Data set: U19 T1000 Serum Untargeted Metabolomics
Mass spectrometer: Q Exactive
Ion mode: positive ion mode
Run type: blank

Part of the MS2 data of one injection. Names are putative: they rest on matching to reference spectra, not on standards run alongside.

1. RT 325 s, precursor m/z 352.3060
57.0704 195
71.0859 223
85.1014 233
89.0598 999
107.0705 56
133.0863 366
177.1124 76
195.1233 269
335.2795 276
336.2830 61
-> Likely formula C18H38O5 ([M+NH4]+, ion C18H42NO5+). Likely class: Organooxygen compounds.
Peaks: 335.2795 C18H39O5+ loss of NH3; 195.1233 C8H19O5+; 107.0705 C4H11O3+; 85.1014 C6H13+; 71.0859 C5H11+; 57.0704 C4H9+
Structure candidates for C18H38O5 [M+NH4]+, most likely first: 2-[2-[2-(2-decoxyethoxy)ethoxy]ethoxy]ethanol, CCCCCCCCCCOCCOCCOCCOCCO 0.37; 2-[2-[2-[2-(8-methylnonoxy)ethoxy]ethoxy]ethoxy]ethanol, CC(C)CCCCCCCOCCOCCOCCOCCO 0.05; none of these 0.58

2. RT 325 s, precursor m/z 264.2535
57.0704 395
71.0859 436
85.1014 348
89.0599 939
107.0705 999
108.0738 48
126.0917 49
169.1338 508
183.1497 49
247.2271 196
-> Likely formula C14H30O3 ([M+NH4]+, ion C14H34NO3+).
Peaks: 247.2271 C14H31O3+ loss of NH3; 107.0705 C4H11O3+; 85.1014 C6H13+; 71.0859 C5H11+; 57.0704 C4H9+
Structure candidates for C14H30O3 [M+NH4]+, most likely first: 2-(2-decoxyethoxy)ethanol, CCCCCCCCCCOCCOCCO 0.24; 2-[2-(8-methylnonoxy)ethoxy]ethanol, CC(C)CCCCCCCOCCOCCO 0.08; 2-[2-(7-methylnonoxy)ethoxy]ethanol, CCC(C)CCCCCCOCCOCCO 0.04; none of these 0.64

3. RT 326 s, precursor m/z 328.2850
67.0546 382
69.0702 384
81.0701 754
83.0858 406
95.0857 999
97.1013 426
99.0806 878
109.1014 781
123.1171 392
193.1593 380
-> The ion is C19H38NO3+.
Peaks: 123.1171 C9H15+; 109.1014 C8H13+; 99.0806 C6H11O+; 97.1013 C7H13+; 95.0857 C7H11+; 83.0858 C6H11+; 81.0701 C6H9+; 69.0702 C5H9+; 67.0546 C5H7+

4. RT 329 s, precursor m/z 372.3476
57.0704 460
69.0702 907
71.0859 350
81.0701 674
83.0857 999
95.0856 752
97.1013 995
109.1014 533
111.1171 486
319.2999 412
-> Level 3: related to FA 22:1 amide, with +H2O2 (+34.0055 Da). 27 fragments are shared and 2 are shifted. Likely C22H45NO3, observed as [M+H]+. The formula is firmer than the structure.
Peaks: 111.1171 C8H15+; 109.1014 C8H13+; 97.1013 C7H13+; 95.0856 C7H11+; 83.0857 C6H11+; 81.0701 C6H9+; 71.0859 C5H11+; 69.0702 C5H9+; 57.0704 C4H9+

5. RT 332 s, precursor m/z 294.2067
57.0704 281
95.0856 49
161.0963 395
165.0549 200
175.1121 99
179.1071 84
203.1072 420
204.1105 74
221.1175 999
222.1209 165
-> The ion is C17H28NO3+.
Peaks: 221.1175 C13H17O3+ loss of C4H11N; 179.1071 C11H15O2+; 175.1121 C12H15O+; 165.0549 C9H9O3+; 161.0963 C11H13O+; 95.0856 C7H11+; 57.0704 C4H9+

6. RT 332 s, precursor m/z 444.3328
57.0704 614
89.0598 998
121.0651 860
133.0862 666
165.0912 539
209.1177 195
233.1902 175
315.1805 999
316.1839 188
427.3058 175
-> The ion is C24H46NO6+.
Peaks: 427.3058 C24H43O6+ loss of NH3; 315.1805 C16H27O6+; 233.1902 C16H25O+; 209.1177 C12H17O3+; 165.0912 C10H13O2+; 121.0651 C8H9O+; 57.0704 C4H9+

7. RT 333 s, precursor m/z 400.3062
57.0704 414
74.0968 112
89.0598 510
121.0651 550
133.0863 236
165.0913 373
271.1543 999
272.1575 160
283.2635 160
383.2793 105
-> The ion is C22H42NO5+. Likely class: Benzene and substituted derivatives.
Peaks: 383.2793 C22H39O5+ loss of NH3; 283.2635 C18H35O2+; 271.1543 C14H23O5+; 165.0913 C10H13O2+; 121.0651 C8H9O+; 57.0704 C4H9+

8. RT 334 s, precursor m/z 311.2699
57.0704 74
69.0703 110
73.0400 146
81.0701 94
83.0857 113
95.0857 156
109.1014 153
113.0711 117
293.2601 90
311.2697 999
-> Level 4: C18H35N2O2+.
Peaks: 311.2697 precursor; 293.2601 C18H33N2O+ loss of H2O; 113.0711 C5H9N2O+; 109.1014 C8H13+; 95.0857 C7H11+; 83.0857 C6H11+; 81.0701 C6H9+; 73.0400 C2H5N2O+; 69.0703 C5H9+; 57.0704 C4H9+

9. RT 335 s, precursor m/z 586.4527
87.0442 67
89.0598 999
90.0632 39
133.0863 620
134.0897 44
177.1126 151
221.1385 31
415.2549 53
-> Likely formula C29H60O10 ([M+NH4]+, ion C29H64NO10+). Likely class: Organooxygen compounds.
Peaks: 415.2549 C18H39O10+; 177.1126 C8H17O4+; 133.0863 C6H13O3+; 89.0598 C4H9O2+; 87.0442 C4H7O2+
Structure candidates for C29H60O10 [M+NH4]+, most likely first: CCCCCCCCCCCOCCOCCOCCOCCOCCOCCOCCOCCOCCO 0.17; CCCCCCCCCC(C)OCCOCCOCCOCCOCCOCCOCCOCCOCCO (in silico) 0.05; none of these 0.78

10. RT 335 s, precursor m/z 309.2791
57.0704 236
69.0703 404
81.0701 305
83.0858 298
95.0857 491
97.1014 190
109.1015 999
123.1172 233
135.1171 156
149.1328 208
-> The ion is C20H37O2+. Likely class: Fatty Acyls.
Peaks: 149.1328 C11H17+; 135.1171 C10H15+; 123.1172 C9H15+; 109.1015 C8H13+; 97.1014 C7H13+; 95.0857 C7H11+; 83.0858 C6H11+; 81.0701 C6H9+; 69.0703 C5H9+; 57.0704 C4H9+

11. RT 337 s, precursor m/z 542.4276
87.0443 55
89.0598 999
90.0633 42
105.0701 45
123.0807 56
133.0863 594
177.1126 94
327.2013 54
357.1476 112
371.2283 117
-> Likely formula C27H56O9 ([M+NH4]+, ion C27H60NO9+). Likely class: Organooxygen compounds.
Peaks: 371.2283 C16H35O9+; 327.2013 C14H31O8+; 177.1126 C8H17O4+; 133.0863 C6H13O3+; 123.0807 C8H11O+; 105.0701 C8H9+; 89.0598 C4H9O2+; 87.0443 C4H7O2+
Structure candidates for C27H56O9 [M+NH4]+, most likely first: CCCCCCCCCCCOCCOCCOCCOCCOCCOCCOCCOCCO 0.18; CCCCCCCCCC(C)OCCOCCOCCOCCOCCOCCOCCOCCO (in silico) 0.10; CCCCCCCCC(CC)OCCOCCOCCOCCOCCOCCOCCOCCO (in silico) 0.04; none of these 0.68

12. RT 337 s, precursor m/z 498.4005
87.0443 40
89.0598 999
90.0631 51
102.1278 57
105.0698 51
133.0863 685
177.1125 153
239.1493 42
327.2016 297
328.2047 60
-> Likely formula C25H52O8 ([M+NH4]+, ion C25H56NO8+). Likely class: Organooxygen compounds.
Peaks: 327.2016 C14H31O8+; 239.1493 C10H23O6+; 177.1125 C8H17O4+; 133.0863 C6H13O3+; 105.0698 C8H9+; 89.0598 C4H9O2+; 87.0443 C4H7O2+
Structure candidates for C25H52O8 [M+NH4]+, most likely first: CCCCCCCCCCCOCCOCCOCCOCCOCCOCCOCCO 0.10; CCCCCCCCCC(C)OCCOCCOCCOCCOCCOCCOCCO (in silico) 0.03; none of these 0.87

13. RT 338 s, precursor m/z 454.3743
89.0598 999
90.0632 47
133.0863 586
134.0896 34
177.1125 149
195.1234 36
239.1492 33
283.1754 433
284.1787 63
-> Likely formula C23H48O7 ([M+NH4]+, ion C23H52NO7+). Likely class: Organooxygen compounds.
Peaks: 283.1754 C12H27O7+; 177.1125 C8H17O4+; 133.0863 C6H13O3+; 89.0598 C4H9O2+
Structure candidates for C23H48O7 [M+NH4]+, most likely first: CCCCCCCCCCCOCCOCCOCCOCCOCCOCCO 0.13; CCCCCCCCCC(C)OCCOCCOCCOCCOCCOCCO (in silico) 0.11; CCCCCCC(CCCC)OCCOCCOCCOCCOCCOCCO 0.03; CCCCCCCCC(CC)OCCOCCOCCOCCOCCOCCO (in silico) 0.03; none of these 0.70

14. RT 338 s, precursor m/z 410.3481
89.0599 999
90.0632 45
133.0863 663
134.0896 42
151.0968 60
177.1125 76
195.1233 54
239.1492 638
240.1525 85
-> Likely formula C21H44O6 ([M+NH4]+, ion C21H48NO6+). Likely class: Organooxygen compounds.
Peaks: 239.1492 C10H23O6+; 195.1233 C8H19O5+; 151.0968 C6H15O4+
Structure candidates for C21H44O6 [M+NH4]+, most likely first: 2-[2-[2-[2-(2-undecoxyethoxy)ethoxy]ethoxy]ethoxy]ethanol, CCCCCCCCCCCOCCOCCOCCOCCOCCO 0.43; CCCCCCCCCC(C)OCCOCCOCCOCCOCCO 0.19; CCCCCCCCC(CC)OCCOCCOCCOCCOCCO 0.06; none of these 0.32

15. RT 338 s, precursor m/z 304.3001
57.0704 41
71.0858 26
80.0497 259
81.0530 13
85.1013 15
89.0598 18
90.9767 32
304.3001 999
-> [M]+ of C21H38N: Cetylpyridinium, CCCCCCCCCCCCCCCC[n+]1ccccc1, or an isomer much like it. Likely class: Pyridines and derivatives.
Peaks: 304.3001 precursor; 85.1013 C6H13+; 80.0497 C5H6N+; 71.0858 C5H11+; 57.0704 C4H9+
Structure candidates for C21H38N [M]+, most likely first: Cetylpyridinium, CCCCCCCCCCCCCCCC[n+]1ccccc1 0.92; none of these 0.08

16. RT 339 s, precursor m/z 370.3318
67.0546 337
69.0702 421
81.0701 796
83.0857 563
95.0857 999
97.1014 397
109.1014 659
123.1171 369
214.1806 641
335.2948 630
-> Likely formula C22H43NO3 ([M+H]+, ion C22H44NO3+).
Peaks: 335.2948 C22H39O2+ loss of H2O + NH3; 214.1806 C12H24NO2+; 123.1171 C9H15+; 109.1014 C8H13+; 97.1014 C7H13+; 95.0857 C7H11+; 83.0857 C6H11+; 81.0701 C6H9+; 69.0702 C5H9+; 67.0546 C5H7+

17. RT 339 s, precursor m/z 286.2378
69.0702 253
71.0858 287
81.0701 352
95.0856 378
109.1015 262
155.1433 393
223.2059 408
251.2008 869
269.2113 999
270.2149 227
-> The ion is C16H32NO3+.
Peaks: 269.2113 C16H29O3+ loss of NH3; 251.2008 C16H27O2+ loss of H2O + NH3; 223.2059 C15H27O+ loss of CH5NO2; 155.1433 C10H19O+; 109.1015 C8H13+; 95.0856 C7H11+; 81.0701 C6H9+; 71.0858 C5H11+; 69.0702 C5H9+

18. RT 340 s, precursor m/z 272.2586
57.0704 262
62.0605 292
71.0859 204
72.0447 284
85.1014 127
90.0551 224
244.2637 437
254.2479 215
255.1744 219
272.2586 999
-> Fragments are those of a N-acylethanolamine. Mass fits NAE 14:0, C16H33NO2, as [M+H]+. Branching and the place of the chain on the backbone are not determined.
Peaks: 272.2586 precursor; 254.2479 C16H32NO+ loss of H2O; 244.2637 C15H34NO+ loss of CO; 90.0551 C3H8NO2+; 85.1014 C6H13+; 72.0447 C3H6NO+; 71.0859 C5H11+; 62.0605 C2H8NO+; 57.0704 C4H9+

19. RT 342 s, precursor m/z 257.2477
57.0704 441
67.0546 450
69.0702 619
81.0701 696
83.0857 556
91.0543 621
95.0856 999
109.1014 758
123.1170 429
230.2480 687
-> The ion is C16H33O2+.
Peaks: 123.1170 C9H15+; 109.1014 C8H13+; 95.0856 C7H11+; 83.0857 C6H11+; 81.0701 C6H9+; 69.0702 C5H9+; 67.0546 C5H7+; 57.0704 C4H9+
Structure candidates for C16H32O2 [M+H]+, most likely first: 16-hydroxyhexadecan-2-one, CC(=O)CCCCCCCCCCCCCCO 0.09; OCCCCCCC=CCCCCCCCCO (in silico) 0.08; none of these 0.83

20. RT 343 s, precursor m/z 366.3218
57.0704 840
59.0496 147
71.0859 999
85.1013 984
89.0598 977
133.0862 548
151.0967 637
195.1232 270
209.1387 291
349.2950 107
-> Likely formula C19H40O5 ([M+NH4]+, ion C19H44NO5+). Likely class: Organooxygen compounds.
Peaks: 349.2950 C19H41O5+ loss of NH3; 209.1387 C9H21O5+; 195.1232 C8H19O5+; 151.0967 C6H15O4+; 85.1013 C6H13+; 71.0859 C5H11+; 59.0496 C3H7O+; 57.0704 C4H9+

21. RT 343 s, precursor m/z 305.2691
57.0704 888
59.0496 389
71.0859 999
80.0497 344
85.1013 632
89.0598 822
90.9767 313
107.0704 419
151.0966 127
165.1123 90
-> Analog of Triethylene Glycol Monododecyl Ether (CCCCCCCCCCCCOCCOCCOCCO); mass difference -14.0157, -CH2. (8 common, 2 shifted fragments) That gives C17H36O4 ([M+H]+). The formula is firmer than the structure.
Peaks: 151.0966 C6H15O4+; 107.0704 C4H11O3+; 85.1013 C6H13+; 71.0859 C5H11+; 59.0496 C3H7O+; 57.0704 C4H9+

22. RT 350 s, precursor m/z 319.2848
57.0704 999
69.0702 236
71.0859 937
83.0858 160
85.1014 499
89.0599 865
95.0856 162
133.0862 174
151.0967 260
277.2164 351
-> The ion is C18H39O4+.
Peaks: 151.0967 C6H15O4+; 95.0856 C7H11+; 85.1014 C6H13+; 83.0858 C6H11+; 71.0859 C5H11+; 69.0702 C5H9+; 57.0704 C4H9+

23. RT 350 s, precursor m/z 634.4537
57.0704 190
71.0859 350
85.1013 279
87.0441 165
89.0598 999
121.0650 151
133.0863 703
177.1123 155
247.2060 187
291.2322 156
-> C33H60O10, [M+NH4]+: Nonoxynol-9 or an isomer (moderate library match). CCCCCCCCCc1ccc(OCCOCCOCCOCCOCCOCCOCCOCCOCCO)cc1. (Benzenoids / Phenol ethers).
Peaks: 291.2322 C19H31O2+; 247.2060 C17H27O+; 177.1123 C8H17O4+; 133.0863 C6H13O3+; 121.0650 C8H9O+; 89.0598 C4H9O2+; 87.0441 C4H7O2+; 85.1013 C6H13+; 71.0859 C5H11+; 57.0704 C4H9+

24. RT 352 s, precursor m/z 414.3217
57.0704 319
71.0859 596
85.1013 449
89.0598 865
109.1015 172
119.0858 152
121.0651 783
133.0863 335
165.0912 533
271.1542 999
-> The ion is C23H44NO5+.
Peaks: 271.1542 C14H23O5+; 165.0912 C10H13O2+; 121.0651 C8H9O+; 119.0858 C9H11+; 109.1015 C8H13+; 85.1013 C6H13+; 71.0859 C5H11+; 57.0704 C4H9+

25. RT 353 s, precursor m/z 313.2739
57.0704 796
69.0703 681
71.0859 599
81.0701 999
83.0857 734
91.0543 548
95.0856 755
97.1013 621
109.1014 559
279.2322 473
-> The ion is C19H37O3+. Likely class: Fatty Acyls.
Peaks: 279.2322 C18H31O2+ loss of CH6O; 109.1014 C8H13+; 97.1013 C7H13+; 95.0856 C7H11+; 91.0543 C7H7+; 83.0857 C6H11+; 81.0701 C6H9+; 71.0859 C5H11+; 69.0703 C5H9+; 57.0704 C4H9+

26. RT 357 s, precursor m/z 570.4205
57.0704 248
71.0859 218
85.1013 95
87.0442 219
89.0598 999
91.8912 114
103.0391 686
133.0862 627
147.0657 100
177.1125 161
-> Likely formula C28H56O10 ([M+NH4]+, ion C28H60NO10+). Likely class: Carboxylic acids and derivatives.
Peaks: 177.1125 C8H17O4+; 147.0657 C6H11O4+; 133.0862 C6H13O3+; 103.0391 C4H7O3+; 89.0598 C4H9O2+; 87.0442 C4H7O2+; 85.1013 C6H13+; 71.0859 C5H11+; 57.0704 C4H9+
Structure candidates for C28H56O10 [M+NH4]+, most likely first: CCCCCCCCCCCCOCCOCCOCCOCCOCCOCCOCCOCC(=O)O 0.30; CCCCCCCCOCCOCCOCCOCCOCCOCCOCCOCC(=O)OC(C)(C)C 0.10; CCCCCCCCCCCCOCCOCCOC(=O)COCCOCCOCCOCCOCCO (in silico) 0.04; none of these 0.56

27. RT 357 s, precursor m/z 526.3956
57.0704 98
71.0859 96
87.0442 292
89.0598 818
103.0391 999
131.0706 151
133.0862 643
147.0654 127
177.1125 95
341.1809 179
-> Likely formula C26H52O9 ([M+NH4]+, ion C26H56NO9+). Likely class: Carboxylic acids and derivatives.
Peaks: 341.1809 C14H29O9+; 177.1125 C8H17O4+; 147.0654 C6H11O4+; 133.0862 C6H13O3+; 131.0706 C6H11O3+; 103.0391 C4H7O3+; 89.0598 C4H9O2+; 87.0442 C4H7O2+; 71.0859 C5H11+; 57.0704 C4H9+
Structure candidates for C26H52O9 [M+NH4]+, most likely first: CCCCCCCCCCCCOC(=O)COCCOCCOCCOCCOCCOCCO (in silico) 0.12; none of these 0.88

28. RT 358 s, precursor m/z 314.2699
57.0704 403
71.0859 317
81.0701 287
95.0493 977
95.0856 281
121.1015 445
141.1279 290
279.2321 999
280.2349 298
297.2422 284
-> The ion is C18H36NO3+.
Peaks: 297.2422 C18H33O3+ loss of NH3; 279.2321 C18H31O2+ loss of H2O + NH3; 141.1279 C9H17O+; 121.1015 C9H13+; 95.0856 C7H11+; 95.0493 C6H7O+; 81.0701 C6H9+; 71.0859 C5H11+; 57.0704 C4H9+

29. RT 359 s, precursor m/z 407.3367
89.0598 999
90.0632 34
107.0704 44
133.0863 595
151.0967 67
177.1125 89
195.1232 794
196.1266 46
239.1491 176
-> Level 3: C22H46O6 | [M+H]+ | Laureth-5 or isomer | CCCCCCCCCCCCOCCOCCOCCOCCOCCO Branching and double-bond position are not determined by this spectrum. (Organic oxygen compounds > Organooxygen compounds).
Peaks: 239.1491 C10H23O6+; 195.1232 C8H19O5+; 151.0967 C6H15O4+

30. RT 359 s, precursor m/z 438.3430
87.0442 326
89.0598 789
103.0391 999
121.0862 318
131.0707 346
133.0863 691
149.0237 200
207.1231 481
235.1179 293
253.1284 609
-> Likely formula C22H44O7 ([M+NH4]+, ion C22H48NO7+).
Peaks: 253.1284 C10H21O7+; 235.1179 C10H19O6+; 207.1231 C9H19O5+; 133.0863 C6H13O3+; 131.0707 C6H11O3+; 121.0862 C5H13O3+; 103.0391 C4H7O3+; 89.0598 C4H9O2+; 87.0442 C4H7O2+

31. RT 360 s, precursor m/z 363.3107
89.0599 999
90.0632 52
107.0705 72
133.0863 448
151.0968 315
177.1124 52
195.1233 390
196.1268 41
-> Likely formula C20H42O5 ([M+H]+, ion C20H43O5+). Likely class: Organooxygen compounds.
Peaks: 195.1233 C8H19O5+; 151.0968 C6H15O4+; 107.0705 C4H11O3+
Structure candidates for C20H42O5 [M+H]+, most likely first: 3,6,9,12-Tetraoxatetracosan-1-ol, CCCCCCCCCCCCOCCOCCOCCOCCO 0.30; 2-[2-[2-[2-(3-methylundecoxy)ethoxy]ethoxy]ethoxy]ethanol, CCCCCCCCC(C)CCOCCOCCOCCOCCO 0.03; 2-[2-[2-(2-dodecan-2-yloxyethoxy)ethoxy]ethoxy]ethanol, CCCCCCCCCCC(C)OCCOCCOCCOCCO 0.03; none of these 0.64

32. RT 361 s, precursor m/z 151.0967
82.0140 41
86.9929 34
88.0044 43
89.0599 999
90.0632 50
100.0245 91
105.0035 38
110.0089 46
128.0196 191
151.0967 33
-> The ion is C6H15O4+. Likely class: Organooxygen compounds. May be an in-source fragment.
Peaks: 151.0967 precursor; 89.0599 C4H9O2+ loss of C2H6O2

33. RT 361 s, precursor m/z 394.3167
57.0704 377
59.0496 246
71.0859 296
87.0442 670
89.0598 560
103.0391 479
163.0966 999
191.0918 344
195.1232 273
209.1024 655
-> Likely formula C20H40O6 ([M+NH4]+, ion C20H44NO6+).
Peaks: 209.1024 C8H17O6+; 195.1232 C8H19O5+; 191.0918 C8H15O5+; 163.0966 C7H15O4+; 103.0391 C4H7O3+; 89.0598 C4H9O2+; 87.0442 C4H7O2+; 71.0859 C5H11+; 59.0496 C3H7O+; 57.0704 C4H9+
Structure candidates for C20H40O6 [M+NH4]+, most likely first: CCCCCCCCCCCCOC(=O)COCCOCCOCCO (in silico) 0.10; 2-[2-[2-(2-dodecoxyethoxy)ethoxy]ethoxy]acetic acid, CCCCCCCCCCCCOCCOCCOCCOCC(=O)O 0.04; none of these 0.86

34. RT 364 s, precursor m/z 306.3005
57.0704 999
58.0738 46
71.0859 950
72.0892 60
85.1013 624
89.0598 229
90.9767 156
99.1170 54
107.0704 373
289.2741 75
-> Likely formula C17H36O3 ([M+NH4]+, ion C17H40NO3+). Likely class: Organooxygen compounds.
Peaks: 289.2741 C17H37O3+ loss of NH3; 107.0704 C4H11O3+; 99.1170 C7H15+; 85.1013 C6H13+; 71.0859 C5H11+; 57.0704 C4H9+
Structure candidates for C17H36O3 [M+NH4]+, most likely first: 2-(2-tridecoxyethoxy)ethanol, CCCCCCCCCCCCCOCCOCCO 0.16; none of these 0.84

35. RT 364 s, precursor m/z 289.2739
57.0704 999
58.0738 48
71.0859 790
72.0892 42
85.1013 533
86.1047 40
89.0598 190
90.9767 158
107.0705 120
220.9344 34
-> Likely formula C17H36O3 ([M+H]+, ion C17H37O3+). Likely class: Organooxygen compounds.
Peaks: 107.0705 C4H11O3+; 85.1013 C6H13+; 71.0859 C5H11+; 57.0704 C4H9+
Structure candidates for C17H36O3 [M+H]+, most likely first: 2-(2-tridecoxyethoxy)ethanol, CCCCCCCCCCCCCOCCOCCO 0.27; none of these 0.73

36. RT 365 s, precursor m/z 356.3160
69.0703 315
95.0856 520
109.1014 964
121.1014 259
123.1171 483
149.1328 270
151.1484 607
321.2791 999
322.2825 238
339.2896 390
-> Likely formula C21H38O3 ([M+NH4]+, ion C21H42NO3+).
Peaks: 339.2896 C21H39O3+ loss of NH3; 321.2791 C21H37O2+ loss of H2O + NH3; 151.1484 C11H19+; 149.1328 C11H17+; 123.1171 C9H15+; 121.1014 C9H13+; 109.1014 C8H13+; 95.0856 C7H11+; 69.0703 C5H9+

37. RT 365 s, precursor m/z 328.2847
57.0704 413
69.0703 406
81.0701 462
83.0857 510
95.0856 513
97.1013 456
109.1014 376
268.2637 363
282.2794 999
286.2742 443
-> The ion is C19H38NO3+.
Peaks: 286.2742 C17H36NO2+ loss of C2H2O; 282.2794 C18H36NO+ loss of CH2O2; 268.2637 C17H34NO+ loss of C2H4O2; 109.1014 C8H13+; 97.1013 C7H13+; 95.0856 C7H11+; 83.0857 C6H11+; 81.0701 C6H9+; 69.0703 C5H9+; 57.0704 C4H9+

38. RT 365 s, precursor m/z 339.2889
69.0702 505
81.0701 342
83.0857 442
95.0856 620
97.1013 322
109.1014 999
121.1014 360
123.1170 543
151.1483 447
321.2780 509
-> The ion is C21H39O3+.
Peaks: 321.2780 C21H37O2+ loss of H2O; 151.1483 C11H19+; 123.1170 C9H15+; 121.1014 C9H13+; 109.1014 C8H13+; 97.1013 C7H13+; 95.0856 C7H11+; 83.0857 C6H11+; 81.0701 C6H9+; 69.0702 C5H9+
